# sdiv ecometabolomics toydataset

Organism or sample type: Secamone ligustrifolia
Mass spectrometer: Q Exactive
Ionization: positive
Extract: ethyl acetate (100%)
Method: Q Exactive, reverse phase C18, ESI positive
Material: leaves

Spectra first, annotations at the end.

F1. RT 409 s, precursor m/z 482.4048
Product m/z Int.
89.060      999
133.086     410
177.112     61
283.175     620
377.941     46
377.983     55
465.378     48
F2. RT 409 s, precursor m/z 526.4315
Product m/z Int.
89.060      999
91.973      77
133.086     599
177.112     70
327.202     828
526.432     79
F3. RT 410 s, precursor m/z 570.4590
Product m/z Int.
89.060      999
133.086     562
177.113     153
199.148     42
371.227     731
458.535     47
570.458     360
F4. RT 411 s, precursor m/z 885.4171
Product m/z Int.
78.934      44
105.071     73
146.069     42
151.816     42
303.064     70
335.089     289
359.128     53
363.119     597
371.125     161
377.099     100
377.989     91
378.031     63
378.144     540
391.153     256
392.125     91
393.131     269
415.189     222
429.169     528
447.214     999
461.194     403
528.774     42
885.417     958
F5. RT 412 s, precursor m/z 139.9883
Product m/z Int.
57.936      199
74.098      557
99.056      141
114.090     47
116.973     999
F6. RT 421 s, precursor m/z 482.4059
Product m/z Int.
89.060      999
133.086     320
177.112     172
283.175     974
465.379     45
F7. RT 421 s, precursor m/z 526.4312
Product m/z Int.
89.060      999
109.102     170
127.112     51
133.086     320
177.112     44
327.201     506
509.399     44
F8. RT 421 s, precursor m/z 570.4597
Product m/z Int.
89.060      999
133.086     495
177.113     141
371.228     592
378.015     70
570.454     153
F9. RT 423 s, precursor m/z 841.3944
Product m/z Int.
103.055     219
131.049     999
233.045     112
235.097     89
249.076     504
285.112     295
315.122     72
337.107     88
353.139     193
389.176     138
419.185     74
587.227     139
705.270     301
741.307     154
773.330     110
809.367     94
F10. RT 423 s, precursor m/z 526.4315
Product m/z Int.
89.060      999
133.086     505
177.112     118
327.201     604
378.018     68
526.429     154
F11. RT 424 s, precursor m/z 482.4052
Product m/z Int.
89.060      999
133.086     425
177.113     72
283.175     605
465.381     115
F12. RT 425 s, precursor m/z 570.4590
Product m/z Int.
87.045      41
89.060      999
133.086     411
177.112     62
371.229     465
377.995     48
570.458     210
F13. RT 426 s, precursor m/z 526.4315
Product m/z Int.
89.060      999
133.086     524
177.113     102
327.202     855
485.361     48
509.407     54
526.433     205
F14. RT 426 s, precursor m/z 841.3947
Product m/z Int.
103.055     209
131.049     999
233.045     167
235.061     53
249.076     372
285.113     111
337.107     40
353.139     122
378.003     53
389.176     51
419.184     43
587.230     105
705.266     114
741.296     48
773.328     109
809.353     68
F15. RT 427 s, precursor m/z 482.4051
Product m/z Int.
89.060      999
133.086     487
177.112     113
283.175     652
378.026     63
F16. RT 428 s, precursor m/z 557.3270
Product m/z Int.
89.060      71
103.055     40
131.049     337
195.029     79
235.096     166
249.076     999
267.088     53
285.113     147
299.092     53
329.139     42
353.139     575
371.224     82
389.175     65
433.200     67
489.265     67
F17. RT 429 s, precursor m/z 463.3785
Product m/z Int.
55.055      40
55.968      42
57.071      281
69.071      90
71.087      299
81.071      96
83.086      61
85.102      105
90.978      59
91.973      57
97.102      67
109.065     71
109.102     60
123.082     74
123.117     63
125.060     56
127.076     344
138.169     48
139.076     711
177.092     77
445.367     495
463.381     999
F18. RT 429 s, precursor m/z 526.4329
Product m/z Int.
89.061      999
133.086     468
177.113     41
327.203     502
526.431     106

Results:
F1 (482.4048): Ion C25H56NO7+, likely [M+NH4]+ of C25H52O7; structure open. Class: Organooxygen compounds.
Possible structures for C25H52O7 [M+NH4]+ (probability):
  CCCCCCCCCCCCCOCCOCCOCCOCCOCCOCCO (0.28)
  CCCCCCCCCCCC(C)OCCOCCOCCOCCOCCOCCO (in silico) (0.06)
  other (0.66)
F2 (526.4315): Ion C27H60NO8+, likely [M+NH4]+ of C27H56O8; structure open. Class: Organooxygen compounds. Confidence 0.98.
Possible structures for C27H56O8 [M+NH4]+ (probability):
  CCCCCCCCCCCCCOCCOCCOCCOCCOCCOCCOCCO (0.19)
  CCCCCCCCCCCC(C)OCCOCCOCCOCCOCCOCCOCCO (in silico) (0.10)
  other (0.71)
Peak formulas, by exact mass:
  327.202 C14H31O8+
  526.432 precursor
F3 (570.4590): Ion C29H64NO9+, likely [M+NH4]+ of C29H60O9; structure open. Class: Organooxygen compounds.
Possible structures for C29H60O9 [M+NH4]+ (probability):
  CCCCCCCCCCCC(C)OCCOCCOCCOCCOCCOCCOCCOCCO (0.26)
  CCCCCCCCCCCCCOCCOCCOCCOCCOCCOCCOCCOCCO (0.14)
  CCCCCCCCCCC(CC)OCCOCCOCCOCCOCCOCCOCCOCCO (in silico) (0.04)
  CCCCCCC(CCCCCC)OCCOCCOCCOCCOCCOCCOCCOCCO (in silico) (0.03)
  other (0.53)
Peak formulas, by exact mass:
  89.060 C4H9O2+
  133.086 C6H13O3+
  177.113 C8H17O4+
  570.458 precursor
F4 (885.4171): Not annotated.
F5 (139.9883): No confident match or formula.
F6 (482.4059): Ion C25H56NO7+, likely [M+NH4]+ of C25H52O7; structure open. Class: Organooxygen compounds.
Possible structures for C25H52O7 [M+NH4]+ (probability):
  CCCCCCCCCCCCCOCCOCCOCCOCCOCCOCCO (0.28)
  CCCCCCCCCCCC(C)OCCOCCOCCOCCOCCOCCO (in silico) (0.06)
  other (0.66)
Peak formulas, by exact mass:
  283.175 C12H27O7+
  465.379 C25H53O7+
F7 (526.4312): Ion C27H60NO8+, likely [M+NH4]+ of C27H56O8; structure open. Class: Organooxygen compounds.
Possible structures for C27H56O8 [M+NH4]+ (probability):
  CCCCCCCCCCCCCOCCOCCOCCOCCOCCOCCOCCO (0.19)
  CCCCCCCCCCCC(C)OCCOCCOCCOCCOCCOCCOCCO (in silico) (0.10)
  other (0.71)
Peak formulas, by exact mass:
  109.102 C8H13+
  127.112 C8H15O+
  327.201 C14H31O8+
F8 (570.4597): Ion C29H64NO9+, likely [M+NH4]+ of C29H60O9; structure open. Class: Organooxygen compounds. Confidence 0.93.
Possible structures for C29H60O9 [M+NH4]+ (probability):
  CCCCCCCCCCCC(C)OCCOCCOCCOCCOCCOCCOCCOCCO (0.26)
  CCCCCCCCCCCCCOCCOCCOCCOCCOCCOCCOCCOCCO (0.14)
  CCCCCCCCCCC(CC)OCCOCCOCCOCCOCCOCCOCCOCCO (in silico) (0.04)
  CCCCCCC(CCCCCC)OCCOCCOCCOCCOCCOCCOCCOCCO (in silico) (0.03)
  other (0.53)
Peak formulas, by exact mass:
  89.060 C4H9O2+
  133.086 C6H13O3+
  177.113 C8H17O4+
  371.228 C16H35O9+
  570.454 precursor
F9 (841.3944): Not annotated.
F10 (526.4315): Ion C27H60NO8+, likely [M+NH4]+ of C27H56O8; structure open. Class: Organooxygen compounds. Confidence 0.97.
Possible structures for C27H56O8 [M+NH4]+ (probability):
  CCCCCCCCCCCCCOCCOCCOCCOCCOCCOCCOCCO (0.19)
  CCCCCCCCCCCC(C)OCCOCCOCCOCCOCCOCCOCCO (in silico) (0.10)
  other (0.71)
F11 (482.4052): Ion C25H56NO7+, likely [M+NH4]+ of C25H52O7; structure open. Class: Organooxygen compounds.
Possible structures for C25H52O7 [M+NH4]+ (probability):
  CCCCCCCCCCCCCOCCOCCOCCOCCOCCOCCO (0.28)
  CCCCCCCCCCCC(C)OCCOCCOCCOCCOCCOCCO (in silico) (0.06)
  other (0.66)
Peak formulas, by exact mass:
  283.175 C12H27O7+
  465.381 C25H53O7+
F12 (570.4590): Ion C29H64NO9+, likely [M+NH4]+ of C29H60O9; structure open. Class: Organooxygen compounds. Confidence 0.94.
Possible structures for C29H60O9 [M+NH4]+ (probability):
  CCCCCCCCCCCC(C)OCCOCCOCCOCCOCCOCCOCCOCCO (0.26)
  CCCCCCCCCCCCCOCCOCCOCCOCCOCCOCCOCCOCCO (0.14)
  CCCCCCCCCCC(CC)OCCOCCOCCOCCOCCOCCOCCOCCO (in silico) (0.04)
  CCCCCCC(CCCCCC)OCCOCCOCCOCCOCCOCCOCCOCCO (in silico) (0.03)
  other (0.53)
Peak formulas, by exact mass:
  87.045 C4H7O2+
  89.060 C4H9O2+
  133.086 C6H13O3+
  177.112 C8H17O4+
  371.229 C16H35O9+
  570.458 precursor
F13 (526.4315): Ion C27H60NO8+, likely [M+NH4]+ of C27H56O8; structure open. Class: Organooxygen compounds. Confidence 0.97.
Possible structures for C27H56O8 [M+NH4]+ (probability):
  CCCCCCCCCCCCCOCCOCCOCCOCCOCCOCCOCCO (0.19)
  CCCCCCCCCCCC(C)OCCOCCOCCOCCOCCOCCOCCO (in silico) (0.10)
  other (0.71)
Peak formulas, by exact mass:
  327.202 C14H31O8+
  509.407 C27H57O8+
  526.433 precursor
F14 (841.3947): Not annotated.
F15 (482.4051): Ion C25H56NO7+, likely [M+NH4]+ of C25H52O7; structure open. Class: Organooxygen compounds.
Possible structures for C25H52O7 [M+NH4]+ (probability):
  CCCCCCCCCCCCCOCCOCCOCCOCCOCCOCCO (0.28)
  CCCCCCCCCCCC(C)OCCOCCOCCOCCOCCOCCO (in silico) (0.06)
  other (0.66)
F16 (557.3270): Unassigned.
F17 (463.3785): The ion is C29H51O4+. Confidence 0.98.
Possible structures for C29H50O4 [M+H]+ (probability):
  CC1=C(C)C(=O)C2(CCC(C)(O)CCCC(C)CCCC(C)CCCC(C)C)OC2(C)C1=O (0.13)
  Alpha-Tocospiro A, CC(=O)C1(O)C(C)=C(C)C(=O)C12CCC(C)(CCCC(C)CCCC(C)CCCC(C)C)O2 (0.13)
  CC1=C(CCC(C)(O)CCCC(C)CCCC(C)CCCC(C)C)C(=O)C2(C)OC2(C)C1=O (0.10)
  CC1=C2CCC(C)(CCCC(C)CCCC(C)CCCC(C)C)OC23OC3(C)C(C)(O)C1=O (0.08)
  CC1=C(C)C(=O)C2(C)OC(C)(CCCC(C)CCCC(C)CCCC(C)C)CCC2(O)C1=O (0.07)
  other (0.49)
Peak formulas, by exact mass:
  55.055 C4H7+
  57.071 C4H9+
  69.071 C5H9+
  71.087 C5H11+
  81.071 C6H9+
  83.086 C6H11+
  85.102 C6H13+
  97.102 C7H13+
  109.065 C7H9O+
  109.102 C8H13+
  123.082 C8H11O+
  123.117 C9H15+
  125.060 C7H9O2+
  127.076 C7H11O2+
  139.076 C8H11O2+
  177.092 C11H13O2+
  463.381 precursor
F18 (526.4329): Ion C27H60NO8+, likely [M+NH4]+ of C27H56O8; structure open. Class: Organooxygen compounds.
Possible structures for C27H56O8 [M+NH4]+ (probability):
  CCCCCCCCCCCCCOCCOCCOCCOCCOCCOCCOCCO (0.19)
  CCCCCCCCCCCC(C)OCCOCCOCCOCCOCCOCCOCCO (in silico) (0.10)
  other (0.71)
Peak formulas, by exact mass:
  327.203 C14H31O8+
  526.431 precursor
